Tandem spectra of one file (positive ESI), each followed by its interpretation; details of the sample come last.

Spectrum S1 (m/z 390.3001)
(75.026 42)
(78.021 5)
(81.070 8) "C6H9+"
(95.085 7) "C7H11+"
(109.102 6) "C8H13+"
(117.073 8)
(133.101 9) "C10H13+"
(149.023 100) "C8H5O3+"
(149.095 6)
(161.132 8) "C12H17+"
(189.127 26) "C13H17O+"
(242.075 5)
(245.224 5)
(285.221 7) "C20H29O+"
(286.222 8)
(345.241 27) "C22H33O3+ loss of C2H7N"
(345.915 8)
(380.717 6)
Result: Ion formula C24H40NO3+; adduct and structure open. Confidence 0.95. Eluted at 11.3 min.

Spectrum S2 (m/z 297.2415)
(67.054 35) "C5H7+"
(69.070 23) "C5H9+"
(79.054 14) "C6H7+"
(81.070 53) "C6H9+"
(83.085 17) "C6H11+"
(93.070 19) "C7H9+"
(95.085 53) "C7H11+"
(107.085 19) "C8H11+"
(109.101 27) "C8H13+"
(121.101 27) "C9H13+"
(123.117 13) "C9H15+"
(135.117 30) "C10H15+"
(149.132 10) "C11H17+"
(153.127 12) "C10H17O+"
(169.122 34) "C10H17O2+"
(183.138 100) "C11H19O2+"
(233.226 11) "C17H29+ loss of CH2O2 + H2O"
(251.237 18) "C17H31O+ loss of CH2O2"
Result: Ion formula C18H33O3+; adduct and structure open. Confidence 1.00. Eluted at 11.4 min.

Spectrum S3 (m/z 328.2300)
(75.026 100) "C3H7S+"
(89.042 4) "C4H9S+"
(93.037 8) "C3H9OS+"
(117.073 20) "C6H13S+"
(286.219 20) "C16H32NOS+ loss of C2H2O"
(304.229 9)
Result: Ion formula probably C18H34NO2S+. Confidence 0.79. Eluted at 11.6 min.

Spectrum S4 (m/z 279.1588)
(57.070 8) "C4H9+"
(135.838 6)
(138.968 7)
(143.865 9)
(149.023 100) "C8H5O3+"
(150.809 26)
Result: C16H23O4+; most likely C16H22O4 as [M+H]+. No structure assigned. Likely class: Benzene and substituted derivatives. Confidence 0.91. Eluted at 11.9 min.
Chance of each structure for C16H22O4 [M+H]+: Dibutyl phthalate, CCCCOC(=O)c1ccccc1C(=O)OCCCC 34%; Diisobutyl phthalate, CC(C)COC(=O)c1ccccc1C(=O)OCC(C)C 9%; MEHP, CCCCC(CC)COC(=O)c1ccccc1C(=O)O 4%; Octyl hydrogen phthalate, CCCCCCCCOC(=O)c1ccccc1C(=O)O 3%; none of these 50%

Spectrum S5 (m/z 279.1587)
(57.070 4) "C4H9+"
(138.962 6)
(143.862 12)
(149.023 100) "C8H5O3+"
(150.805 25)
Result: C16H23O4+; most likely C16H22O4 as [M+H]+. No structure assigned. Confidence 0.91. Eluted at 12.7 min.
Chance of each structure for C16H22O4 [M+H]+: Dibutyl phthalate, CCCCOC(=O)c1ccccc1C(=O)OCCCC 43%; Diisobutyl phthalate, CC(C)COC(=O)c1ccccc1C(=O)OCC(C)C 8%; Octyl hydrogen phthalate, CCCCCCCCOC(=O)c1ccccc1C(=O)O 5%; none of these 44%

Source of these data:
The study covers: Bacteria, Fungi
MS platform: Q Exactive Plus
Material: wood shavings extract
Extract: 50% methanol soak
Method: reverse phase LC-MS/MS, Q Exactive Plus
Study: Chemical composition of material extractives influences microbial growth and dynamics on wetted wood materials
Tags: metabolomics, built environment, wood
Repository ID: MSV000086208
